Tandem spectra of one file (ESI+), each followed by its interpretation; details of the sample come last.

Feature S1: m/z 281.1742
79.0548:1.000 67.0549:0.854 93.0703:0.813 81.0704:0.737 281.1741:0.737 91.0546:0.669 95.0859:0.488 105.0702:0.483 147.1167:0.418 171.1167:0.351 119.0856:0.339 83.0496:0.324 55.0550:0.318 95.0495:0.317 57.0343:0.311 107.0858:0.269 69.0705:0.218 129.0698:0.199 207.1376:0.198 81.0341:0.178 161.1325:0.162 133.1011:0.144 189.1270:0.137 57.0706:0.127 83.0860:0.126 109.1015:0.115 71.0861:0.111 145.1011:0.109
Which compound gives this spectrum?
The ion is C16H25O4+. Collision energy 27.5.
Peak formulas, by exact mass: 55.0550: C4H7+; 57.0343: C3H5O+; 57.0706: C4H9+; 67.0549: C5H7+; 69.0705: C5H9+; 71.0861: C5H11+; 79.0548: C6H7+; 81.0341: C5H5O+; 81.0704: C6H9+; 83.0496: C5H7O+; 83.0860: C6H11+; 91.0546: C7H7+; 93.0703: C7H9+; 95.0495: C6H7O+; 95.0859: C7H11+; 105.0702: C8H9+; 107.0858: C8H11+; 109.1015: C8H13+; 119.0856: C9H11+; 129.0698: C10H9+; 133.1011: C10H13+; 145.1011: C11H13+; 147.1167: C11H15+; 161.1325: C12H17+; 171.1167: C13H15+; 189.1270: C13H17O+ (C3H8O3 lost); 207.1376: C13H19O2+ (C3H6O2 lost); 281.1741: C16H25O4+ (precursor)

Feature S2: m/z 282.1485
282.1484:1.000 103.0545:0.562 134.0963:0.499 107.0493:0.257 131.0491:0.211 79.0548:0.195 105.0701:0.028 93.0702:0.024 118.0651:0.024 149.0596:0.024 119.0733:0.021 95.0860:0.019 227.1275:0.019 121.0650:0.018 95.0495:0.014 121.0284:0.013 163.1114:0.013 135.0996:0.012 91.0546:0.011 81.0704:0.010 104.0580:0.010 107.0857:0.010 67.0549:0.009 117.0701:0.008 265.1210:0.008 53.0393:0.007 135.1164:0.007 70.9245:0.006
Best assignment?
The ion is C18H20NO2+. Collision energy 27.5.
Peak formulas, by exact mass: 79.0548: C6H7+; 93.0702: C7H9+; 103.0545: C8H7+; 105.0701: C8H9+; 107.0493: C7H7O+; 118.0651: C8H8N+; 131.0491: C9H7O+; 134.0963: C9H12N+; 149.0596: C9H9O2+; 282.1484: C18H20NO2+ (precursor)

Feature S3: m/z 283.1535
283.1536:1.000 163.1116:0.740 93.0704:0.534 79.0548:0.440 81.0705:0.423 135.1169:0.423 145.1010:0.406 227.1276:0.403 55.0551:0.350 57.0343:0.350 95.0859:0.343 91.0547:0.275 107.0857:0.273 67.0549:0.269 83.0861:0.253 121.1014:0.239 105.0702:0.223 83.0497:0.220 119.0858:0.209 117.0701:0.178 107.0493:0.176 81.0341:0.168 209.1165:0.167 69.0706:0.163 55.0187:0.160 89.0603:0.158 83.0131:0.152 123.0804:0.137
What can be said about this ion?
C15H23O5+; most likely C15H22O5 as [M+H]+. No structure assigned. Collision energy 27.5.
Peak formulas, by exact mass: 55.0187: C3H3O+; 55.0551: C4H7+; 57.0343: C3H5O+; 67.0549: C5H7+; 69.0706: C5H9+; 79.0548: C6H7+; 81.0341: C5H5O+; 81.0705: C6H9+; 83.0131: C4H3O2+; 83.0497: C5H7O+; 83.0861: C6H11+; 89.0603: C4H9O2+; 91.0547: C7H7+; 93.0704: C7H9+; 95.0859: C7H11+; 105.0702: C8H9+; 107.0493: C7H7O+; 107.0857: C8H11+; 117.0701: C9H9+; 119.0858: C9H11+; 121.1014: C9H13+; 123.0804: C8H11O+; 135.1169: C10H15+; 145.1010: C11H13+; 163.1116: C11H15O+; 227.1276: C12H19O4+ (C3H4O lost); 283.1536: C15H23O5+ (precursor)

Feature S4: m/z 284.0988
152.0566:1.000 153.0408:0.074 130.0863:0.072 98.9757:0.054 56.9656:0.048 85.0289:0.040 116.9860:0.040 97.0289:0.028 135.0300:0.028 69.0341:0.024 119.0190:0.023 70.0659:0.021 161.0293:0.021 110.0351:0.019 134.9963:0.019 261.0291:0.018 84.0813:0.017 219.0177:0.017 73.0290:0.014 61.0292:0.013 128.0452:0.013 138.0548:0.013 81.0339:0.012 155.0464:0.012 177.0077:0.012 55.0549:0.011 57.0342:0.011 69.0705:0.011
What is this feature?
C10H14N5O5+; most likely C10H13N5O5 as [M+H]+. No structure assigned. Likely class: Purine nucleosides. Collision energy 27.5.
Peak formulas, by exact mass: 85.0289: C4H5O2+; 130.0863: C6H12NO2+; 152.0566: C5H6N5O+; 153.0408: C5H5N4O2+
Possible structures for C10H13N5O5 [M+H]+ (probability): Guanosine, Nc1nc2c(ncn2C2OC(CO)C(O)C2O)c(=O)[nH]1 41%; none of these 59%

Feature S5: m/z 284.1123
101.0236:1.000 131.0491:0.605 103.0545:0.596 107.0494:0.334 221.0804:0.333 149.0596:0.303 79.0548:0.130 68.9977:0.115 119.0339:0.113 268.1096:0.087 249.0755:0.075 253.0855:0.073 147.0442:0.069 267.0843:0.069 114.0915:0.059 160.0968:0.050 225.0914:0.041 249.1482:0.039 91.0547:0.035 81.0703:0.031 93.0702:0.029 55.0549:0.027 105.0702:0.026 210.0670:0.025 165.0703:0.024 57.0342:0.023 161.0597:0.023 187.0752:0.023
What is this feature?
C13H18NO6+; most likely C13H14O6 as [M+NH4]+. No structure assigned. Collision energy 27.5.
Peak formulas, by exact mass: 68.9977: C3HO2+; 79.0548: C6H7+; 101.0236: C4H5O3+; 103.0545: C8H7+; 107.0494: C7H7O+; 119.0339: C4H7O4+; 131.0491: C9H7O+; 147.0442: C9H7O2+; 149.0596: C9H9O2+; 160.0968: C7H14NO3+; 221.0804: C12H13O4+ (CH5NO2 lost); 249.0755: C13H13O5+ (H2O + NH3 lost)

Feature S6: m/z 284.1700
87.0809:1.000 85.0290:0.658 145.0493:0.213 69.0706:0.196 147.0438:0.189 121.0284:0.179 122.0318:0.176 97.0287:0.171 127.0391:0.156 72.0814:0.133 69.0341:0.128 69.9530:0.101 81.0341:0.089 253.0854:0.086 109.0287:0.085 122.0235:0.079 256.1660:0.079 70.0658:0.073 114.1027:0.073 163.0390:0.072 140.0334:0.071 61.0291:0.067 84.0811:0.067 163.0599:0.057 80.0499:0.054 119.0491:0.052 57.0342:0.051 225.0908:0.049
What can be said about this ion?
C11H26NO7+; most likely C11H22O7 as [M+NH4]+. No structure assigned. Collision energy 27.5.
Peak formulas, by exact mass: 57.0342: C3H5O+; 61.0291: C2H5O2+; 69.0341: C4H5O+; 69.0706: C5H9+; 81.0341: C5H5O+; 85.0290: C4H5O2+; 87.0809: C5H11O+; 97.0287: C5H5O2+; 109.0287: C6H5O2+; 119.0491: C8H7O+; 121.0284: C7H5O2+; 127.0391: C6H7O3+; 145.0493: C6H9O4+; 147.0438: C9H7O2+

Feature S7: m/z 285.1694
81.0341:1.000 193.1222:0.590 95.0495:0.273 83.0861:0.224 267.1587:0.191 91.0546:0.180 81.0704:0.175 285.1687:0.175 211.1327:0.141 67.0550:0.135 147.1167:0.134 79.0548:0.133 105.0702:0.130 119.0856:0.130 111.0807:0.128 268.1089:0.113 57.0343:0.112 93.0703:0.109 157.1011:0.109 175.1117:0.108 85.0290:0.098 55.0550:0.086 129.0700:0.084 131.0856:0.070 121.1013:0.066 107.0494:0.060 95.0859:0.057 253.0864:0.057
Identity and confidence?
C15H25O5+; most likely C15H24O5 as [M+H]+. No structure assigned. Likely class: Fatty Acyls. Collision energy 27.5.
Peak formulas, by exact mass: 55.0550: C4H7+; 57.0343: C3H5O+; 67.0550: C5H7+; 79.0548: C6H7+; 81.0341: C5H5O+; 81.0704: C6H9+; 83.0861: C6H11+; 85.0290: C4H5O2+; 91.0546: C7H7+; 93.0703: C7H9+; 95.0495: C6H7O+; 95.0859: C7H11+; 105.0702: C8H9+; 107.0494: C7H7O+; 111.0807: C7H11O+; 119.0856: C9H11+; 121.1013: C9H13+; 129.0700: C10H9+; 131.0856: C10H11+; 147.1167: C11H15+; 157.1011: C12H13+; 175.1117: C12H15O+; 193.1222: C12H17O2+ (C3H8O3 lost); 211.1327: C12H19O3+ (C3H6O2 lost); 267.1587: C15H23O4+ (H2O lost); 285.1687: C15H25O5+ (precursor)
Possible structures for C15H24O5 [M+H]+ (probability): O=C(CCCCCCCc1ccco1)OCC(O)CO (in silico) 11%; CCC=CCC1C(=O)CCC1CC(=O)OCC(O)CO 10%; none of these 79%

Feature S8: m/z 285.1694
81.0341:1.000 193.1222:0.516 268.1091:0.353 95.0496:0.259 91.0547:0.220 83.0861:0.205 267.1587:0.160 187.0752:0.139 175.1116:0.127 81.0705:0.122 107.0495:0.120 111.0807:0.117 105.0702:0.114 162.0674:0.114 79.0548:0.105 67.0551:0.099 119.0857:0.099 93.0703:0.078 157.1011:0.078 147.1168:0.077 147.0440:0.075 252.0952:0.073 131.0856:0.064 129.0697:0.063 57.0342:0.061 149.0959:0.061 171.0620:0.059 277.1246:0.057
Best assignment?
The ion is C15H25O5+. Collision energy 27.5.
Peak formulas, by exact mass: 57.0342: C3H5O+; 67.0551: C5H7+; 79.0548: C6H7+; 81.0341: C5H5O+; 81.0705: C6H9+; 83.0861: C6H11+; 91.0547: C7H7+; 93.0703: C7H9+; 95.0496: C6H7O+; 105.0702: C8H9+; 107.0495: C7H7O+; 111.0807: C7H11O+; 119.0857: C9H11+; 129.0697: C10H9+; 131.0856: C10H11+; 147.0440: C9H7O2+; 147.1168: C11H15+; 149.0959: C10H13O+; 157.1011: C12H13+; 175.1116: C12H15O+; 187.0752: C12H11O2+ (C3H14O3 lost); 193.1222: C12H17O2+ (C3H8O3 lost); 267.1587: C15H23O4+ (H2O lost)
Possible structures for C15H24O5 [M+H]+ (probability): O=C(CCCCCCCc1ccco1)OCC(O)CO (in silico) 11%; CCC=CCC1C(=O)CCC1CC(=O)OCC(O)CO 10%; none of these 79%

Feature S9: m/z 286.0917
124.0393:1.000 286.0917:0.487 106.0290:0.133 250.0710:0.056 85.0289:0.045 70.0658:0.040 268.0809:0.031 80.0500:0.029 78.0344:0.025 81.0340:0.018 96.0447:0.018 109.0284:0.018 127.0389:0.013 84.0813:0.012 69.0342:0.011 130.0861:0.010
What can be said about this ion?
The ion is C12H16NO7+. Likely class: Pyridines and derivatives. Collision energy 27.5.
Peak formulas, by exact mass: 70.0658: C4H8N+; 85.0289: C4H5O2+; 106.0290: C6H4NO+; 124.0393: C6H6NO2+; 250.0710: C12H12NO5+ (2 H2O lost); 286.0917: C12H16NO7+ (precursor)
Possible structures (probability): Buchananine, O=C(OCC1OC(O)C(O)C(O)C1O)c1cccnc1 as [M+H]+ 25%; O=CC(O)C(O)C(O)C(O)COC(=O)c1ccncc1 as [M+H]+ 6%; O=CC(O)C(O)C(O)C(O)COC(=O)c1cccnc1 as [M+H]+ 5%; N-Glucosylnicotinate, O=C(O)c1ccc[n+](C2OC(CO)C(O)C(O)C2O)c1 as [M]+ 3%; none of these 61%

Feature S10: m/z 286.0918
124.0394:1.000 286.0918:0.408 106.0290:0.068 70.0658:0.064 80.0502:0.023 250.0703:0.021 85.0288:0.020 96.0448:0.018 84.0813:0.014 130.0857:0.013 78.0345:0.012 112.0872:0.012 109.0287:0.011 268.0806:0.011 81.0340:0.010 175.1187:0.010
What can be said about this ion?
The ion is C12H16NO7+. Likely class: Pyridines and derivatives. Collision energy 27.5.
Peak formulas, by exact mass: 70.0658: C4H8N+; 106.0290: C6H4NO+; 124.0394: C6H6NO2+; 286.0918: C12H16NO7+ (precursor)
Possible structures (probability): Buchananine, O=C(OCC1OC(O)C(O)C(O)C1O)c1cccnc1 as [M+H]+ 25%; O=CC(O)C(O)C(O)C(O)COC(=O)c1ccncc1 as [M+H]+ 6%; O=CC(O)C(O)C(O)C(O)COC(=O)c1cccnc1 as [M+H]+ 5%; N-Glucosylnicotinate, O=C(O)c1ccc[n+](C2OC(CO)C(O)C(O)C2O)c1 as [M]+ 3%; none of these 61%

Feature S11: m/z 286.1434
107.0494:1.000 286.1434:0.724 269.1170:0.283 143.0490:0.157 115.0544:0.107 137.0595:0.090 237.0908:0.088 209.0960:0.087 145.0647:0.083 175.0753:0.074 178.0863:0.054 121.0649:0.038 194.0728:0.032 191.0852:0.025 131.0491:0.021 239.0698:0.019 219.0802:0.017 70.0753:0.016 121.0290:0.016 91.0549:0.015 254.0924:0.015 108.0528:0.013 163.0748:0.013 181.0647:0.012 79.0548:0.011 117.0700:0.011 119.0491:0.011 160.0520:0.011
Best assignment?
[M+H]+, C17H19NO3, COc1cc2c(cc1O)C(Cc1ccc(O)cc1)NCC2, Coclaurine [level 2]. Class: Isoquinolines and derivatives. Collision energy 27.5.
Peak formulas, by exact mass: 79.0548: C6H7+; 91.0549: C7H7+ benzyl/tropylium; 107.0494: C7H7O+ hydroxybenzyl; 115.0544: C9H7+; 117.0700: C9H9+; 121.0649: C8H9O+; 131.0491: C9H7O+; 137.0595: C8H9O2+; 143.0490: C10H7O+; 145.0647: C10H9O+; 163.0748: C10H11O2+; 175.0753: C11H11O2+; 178.0863: C10H12NO2+ from *C1NCCc2cc(OC)c(O)cc21; 181.0647: C13H9O+; 191.0852: C15H11+ (C2H9NO3 lost); 209.0960: C15H13O+ (C2H7NO2 lost); 219.0802: C16H11O+ (CH9NO2 lost); 237.0908: C16H13O2+ (CH7NO lost); 269.1170: C17H17O3+ (NH3 lost); 286.1434: C17H20NO3+ (precursor)

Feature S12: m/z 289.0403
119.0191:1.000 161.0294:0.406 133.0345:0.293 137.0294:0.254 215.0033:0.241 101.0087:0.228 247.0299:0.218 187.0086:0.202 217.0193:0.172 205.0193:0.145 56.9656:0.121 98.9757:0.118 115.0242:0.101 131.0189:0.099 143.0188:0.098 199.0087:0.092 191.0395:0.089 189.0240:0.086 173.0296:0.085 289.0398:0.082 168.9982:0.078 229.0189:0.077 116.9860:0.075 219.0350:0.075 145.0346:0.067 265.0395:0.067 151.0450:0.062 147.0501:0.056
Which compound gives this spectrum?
Not annotated. Collision energy 27.5.

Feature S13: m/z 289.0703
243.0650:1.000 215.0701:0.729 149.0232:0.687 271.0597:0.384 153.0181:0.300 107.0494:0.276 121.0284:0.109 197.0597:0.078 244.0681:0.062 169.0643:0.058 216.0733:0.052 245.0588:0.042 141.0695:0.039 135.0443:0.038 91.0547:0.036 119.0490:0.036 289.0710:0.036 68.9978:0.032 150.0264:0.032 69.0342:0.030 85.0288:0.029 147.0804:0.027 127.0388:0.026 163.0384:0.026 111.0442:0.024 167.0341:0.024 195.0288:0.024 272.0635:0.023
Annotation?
[M+H]+, C15H12O6, O=C1c2c(O)cc(O)cc2OC(c2ccc(O)cc2)C1O, Dihydrokaempferol [level 2] Ambiguous: Maesopsin (O=C1c2c(O)cc(O)cc2OC1(O)Cc1ccc(O)cc1) fits too. Compound class: Phenylpropanoids and polyketides > Flavonoids. Collision energy 27.5.
Peak formulas, by exact mass: 68.9978: C3HO2+; 107.0494: C7H7O+; 111.0442: C6H7O2+; 119.0490: C8H7O+; 121.0284: C7H5O2+; 127.0388: C6H7O3+; 135.0443: C8H7O2+; 149.0232: C8H5O3+; 153.0181: C7H5O4+; 163.0384: C9H7O3+; 167.0341: C8H7O4+; 169.0643: C12H9O+; 195.0288: C9H7O5+ (C6H6O lost); 197.0597: C13H9O2+ (C2H4O4 lost); 215.0701: C13H11O3+ (C2H2O3 lost); 243.0650: C14H11O4+ (CH2O2 lost); 271.0597: C15H11O5+ (H2O lost); 289.0710: C15H13O6+ (precursor)

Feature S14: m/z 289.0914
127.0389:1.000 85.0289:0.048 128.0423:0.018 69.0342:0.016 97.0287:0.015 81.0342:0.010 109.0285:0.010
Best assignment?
The ion is C12H17O8+. Collision energy 27.5.
Peak formulas, by exact mass: 85.0289: C4H5O2+; 127.0389: C6H7O3+

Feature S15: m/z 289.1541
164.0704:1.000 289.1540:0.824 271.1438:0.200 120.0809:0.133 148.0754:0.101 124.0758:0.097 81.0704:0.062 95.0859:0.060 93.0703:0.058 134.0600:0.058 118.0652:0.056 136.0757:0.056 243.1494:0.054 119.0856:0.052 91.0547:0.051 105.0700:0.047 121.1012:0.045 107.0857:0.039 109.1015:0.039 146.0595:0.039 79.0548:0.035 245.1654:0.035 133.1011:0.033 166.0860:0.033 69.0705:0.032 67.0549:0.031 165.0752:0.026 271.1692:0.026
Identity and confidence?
The ion is C16H21N2O3+. Collision energy 27.5.
Peak formulas, by exact mass: 81.0704: C6H9+; 91.0547: C7H7+; 93.0703: C7H9+; 95.0859: C7H11+; 105.0700: C8H9+; 118.0652: C8H8N+; 119.0856: C9H11+; 120.0809: C8H10N+; 121.1012: C9H13+; 124.0758: C7H10NO+; 134.0600: C8H8NO+; 136.0757: C8H10NO+; 148.0754: C9H10NO+; 164.0704: C9H10NO2+; 243.1494: C15H19N2O+ (CH2O2 lost); 271.1438: C16H19N2O2+ (H2O lost); 289.1540: C16H21N2O3+ (precursor)

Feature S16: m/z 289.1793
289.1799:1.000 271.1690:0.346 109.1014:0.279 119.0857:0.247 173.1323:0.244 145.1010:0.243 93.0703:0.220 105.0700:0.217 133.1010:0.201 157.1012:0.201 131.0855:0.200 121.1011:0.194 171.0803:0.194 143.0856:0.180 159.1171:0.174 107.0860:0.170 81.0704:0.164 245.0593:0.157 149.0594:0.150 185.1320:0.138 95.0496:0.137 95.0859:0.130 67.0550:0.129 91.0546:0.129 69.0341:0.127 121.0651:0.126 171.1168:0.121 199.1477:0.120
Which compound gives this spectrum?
The ion is C18H25O3+. Collision energy 27.5.
Peak formulas, by exact mass: 67.0550: C5H7+; 69.0341: C4H5O+; 81.0704: C6H9+; 91.0546: C7H7+; 93.0703: C7H9+; 95.0496: C6H7O+; 95.0859: C7H11+; 105.0700: C8H9+; 107.0860: C8H11+; 109.1014: C8H13+; 119.0857: C9H11+; 121.0651: C8H9O+; 121.1011: C9H13+; 131.0855: C10H11+; 133.1010: C10H13+; 143.0856: C11H11+; 145.1010: C11H13+; 149.0594: C9H9O2+; 157.1012: C12H13+; 159.1171: C12H15+; 171.0803: C12H11O+; 171.1168: C13H15+; 173.1323: C13H17+; 185.1320: C14H17+; 199.1477: C15H19+ (C3H6O3 lost); 271.1690: C18H23O2+ (H2O lost); 289.1799: C18H25O3+ (precursor)

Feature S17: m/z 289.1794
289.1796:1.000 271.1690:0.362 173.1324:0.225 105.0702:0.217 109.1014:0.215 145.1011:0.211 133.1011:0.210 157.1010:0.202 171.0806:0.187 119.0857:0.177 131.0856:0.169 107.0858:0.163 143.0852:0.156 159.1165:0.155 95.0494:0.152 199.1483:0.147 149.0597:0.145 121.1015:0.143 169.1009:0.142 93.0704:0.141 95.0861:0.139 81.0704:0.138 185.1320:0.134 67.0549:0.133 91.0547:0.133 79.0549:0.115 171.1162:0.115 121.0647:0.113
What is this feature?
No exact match. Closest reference: Iloprost, CC#CCC(C)C(O)C=CC1C(O)CC2CC(=CCCCC(=O)O)CC21 ([M+H-H2O]+ 343.2268), shifted by -54.0470 (-C4H6). 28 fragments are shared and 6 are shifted. That gives C18H25O3+. The formula is firmer than the structure. Collision energy 27.5.
Peak formulas, by exact mass: 67.0549: C5H7+; 79.0549: C6H7+; 81.0704: C6H9+; 91.0547: C7H7+; 93.0704: C7H9+; 95.0494: C6H7O+; 95.0861: C7H11+; 105.0702: C8H9+; 107.0858: C8H11+; 109.1014: C8H13+; 119.0857: C9H11+; 121.1015: C9H13+; 131.0856: C10H11+; 133.1011: C10H13+; 143.0852: C11H11+; 145.1011: C11H13+; 157.1010: C12H13+; 159.1165: C12H15+; 169.1009: C13H13+; 171.1162: C13H15+; 173.1324: C13H17+; 185.1320: C14H17+; 199.1483: C15H19+ (C3H6O3 lost); 271.1690: C18H23O2+ (H2O lost); 289.1796: C18H25O3+ (precursor)

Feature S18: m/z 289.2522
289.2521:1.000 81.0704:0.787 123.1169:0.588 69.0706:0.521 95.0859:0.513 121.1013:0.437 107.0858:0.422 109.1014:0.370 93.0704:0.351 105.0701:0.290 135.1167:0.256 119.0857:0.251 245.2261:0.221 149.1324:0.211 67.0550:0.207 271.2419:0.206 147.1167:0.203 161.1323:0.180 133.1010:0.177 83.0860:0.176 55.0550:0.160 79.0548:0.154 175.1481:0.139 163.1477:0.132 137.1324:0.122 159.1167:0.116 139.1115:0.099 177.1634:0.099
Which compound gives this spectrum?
The ion is C20H33O+. Collision energy 27.5.
Peak formulas, by exact mass: 55.0550: C4H7+; 67.0550: C5H7+; 69.0706: C5H9+; 79.0548: C6H7+; 81.0704: C6H9+; 83.0860: C6H11+; 93.0704: C7H9+; 95.0859: C7H11+; 105.0701: C8H9+; 107.0858: C8H11+; 109.1014: C8H13+; 119.0857: C9H11+; 121.1013: C9H13+; 123.1169: C9H15+; 133.1010: C10H13+; 135.1167: C10H15+; 137.1324: C10H17+; 139.1115: C9H15O+; 147.1167: C11H15+; 149.1324: C11H17+; 159.1167: C12H15+; 161.1323: C12H17+; 163.1477: C12H19+; 175.1481: C13H19+; 177.1634: C13H21+; 245.2261: C18H29+ (C2H4O lost); 271.2419: C20H31+ (H2O lost); 289.2521: C20H33O+ (precursor)

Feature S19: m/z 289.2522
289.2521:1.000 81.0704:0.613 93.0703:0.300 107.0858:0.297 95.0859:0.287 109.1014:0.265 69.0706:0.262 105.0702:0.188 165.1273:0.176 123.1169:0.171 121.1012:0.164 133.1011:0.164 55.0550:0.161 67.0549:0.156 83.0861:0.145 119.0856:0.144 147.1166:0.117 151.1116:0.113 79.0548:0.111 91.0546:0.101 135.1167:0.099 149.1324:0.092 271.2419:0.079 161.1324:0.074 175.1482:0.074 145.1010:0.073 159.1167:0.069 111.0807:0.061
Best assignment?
The ion is C20H33O+. Likely class: Prenol lipids. Collision energy 27.5.
Peak formulas, by exact mass: 55.0550: C4H7+; 67.0549: C5H7+; 69.0706: C5H9+; 79.0548: C6H7+; 81.0704: C6H9+; 83.0861: C6H11+; 91.0546: C7H7+; 93.0703: C7H9+; 95.0859: C7H11+; 105.0702: C8H9+; 107.0858: C8H11+; 109.1014: C8H13+; 111.0807: C7H11O+; 119.0856: C9H11+; 121.1012: C9H13+; 123.1169: C9H15+; 133.1011: C10H13+; 135.1167: C10H15+; 145.1010: C11H13+; 147.1166: C11H15+; 149.1324: C11H17+; 151.1116: C10H15O+; 159.1167: C12H15+; 161.1324: C12H17+; 165.1273: C11H17O+; 175.1482: C13H19+; 271.2419: C20H31+ (H2O lost); 289.2521: C20H33O+ (precursor)

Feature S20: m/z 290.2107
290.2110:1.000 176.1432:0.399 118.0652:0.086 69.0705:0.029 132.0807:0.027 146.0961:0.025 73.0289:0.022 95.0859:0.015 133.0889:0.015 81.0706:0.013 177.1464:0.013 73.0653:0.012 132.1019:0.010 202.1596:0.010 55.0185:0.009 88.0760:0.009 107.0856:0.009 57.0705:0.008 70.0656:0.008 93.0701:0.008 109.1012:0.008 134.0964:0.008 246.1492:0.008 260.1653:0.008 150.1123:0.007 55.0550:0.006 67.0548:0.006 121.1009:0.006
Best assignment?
The ion is C18H28NO2+. Likely class: Pyridines and derivatives. Collision energy 27.5.
Peak formulas, by exact mass: 69.0705: C5H9+; 73.0289: C3H5O2+; 118.0652: C8H8N+; 132.0807: C9H10N+; 146.0961: C10H12N+; 176.1432: C12H18N+; 290.2110: C18H28NO2+ (precursor)

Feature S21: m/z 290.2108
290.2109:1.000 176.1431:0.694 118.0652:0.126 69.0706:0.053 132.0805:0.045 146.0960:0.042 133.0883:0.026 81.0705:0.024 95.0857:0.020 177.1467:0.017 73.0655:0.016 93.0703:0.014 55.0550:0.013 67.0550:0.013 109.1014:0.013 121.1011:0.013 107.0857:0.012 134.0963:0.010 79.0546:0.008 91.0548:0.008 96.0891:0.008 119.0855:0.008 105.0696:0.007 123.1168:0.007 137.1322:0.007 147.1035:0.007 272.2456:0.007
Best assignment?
The ion is C18H28NO2+. Likely class: Pyridines and derivatives. Collision energy 27.5.
Peak formulas, by exact mass: 69.0706: C5H9+; 118.0652: C8H8N+; 132.0805: C9H10N+; 146.0960: C10H12N+; 176.1431: C12H18N+; 290.2109: C18H28NO2+ (precursor)

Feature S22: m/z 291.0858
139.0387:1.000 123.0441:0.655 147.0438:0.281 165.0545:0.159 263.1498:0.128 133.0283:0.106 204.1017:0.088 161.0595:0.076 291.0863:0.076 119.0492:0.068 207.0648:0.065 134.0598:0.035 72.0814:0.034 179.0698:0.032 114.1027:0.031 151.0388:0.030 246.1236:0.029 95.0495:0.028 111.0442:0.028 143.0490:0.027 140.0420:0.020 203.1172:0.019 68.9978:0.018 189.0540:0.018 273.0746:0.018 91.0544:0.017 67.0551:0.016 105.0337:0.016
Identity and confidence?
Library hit: epicatechin; C15H14O6; [M+H]+; Oc1cc(O)c2c(c1)OC(c1ccc(O)c(O)c1)C(O)C2. The isomer 3`,4,4`,5,7-Pentahydroxyflavan (Oc1cc(O)c2c(c1)OC(c1ccc(O)c(O)c1)CC2O) fits about as well. Class: Phenylpropanoids and polyketides / Flavonoids. Collision energy 27.5.
Peak formulas, by exact mass: 67.0551: C5H7+; 68.9978: C3HO2+; 91.0544: C7H7+; 95.0495: C6H7O+; 105.0337: C7H5O+; 111.0442: C6H7O2+; 119.0492: C8H7O+; 123.0441: C7H7O2+; 139.0387: C7H7O3+; 143.0490: C10H7O+; 147.0438: C9H7O2+; 151.0388: C8H7O3+; 161.0595: C10H9O2+; 165.0545: C9H9O3+; 179.0698: C10H11O3+; 189.0540: C11H9O3+; 207.0648: C11H11O4+ (C4H4O2 lost); 291.0863: C15H15O6+ (precursor)

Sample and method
Species named by the depositors: Ziziphus jujuba
Instrument: Q Exactive
Title: Reference metabolome of Ziziphus jujuba, several tissues, redundant spectra removed
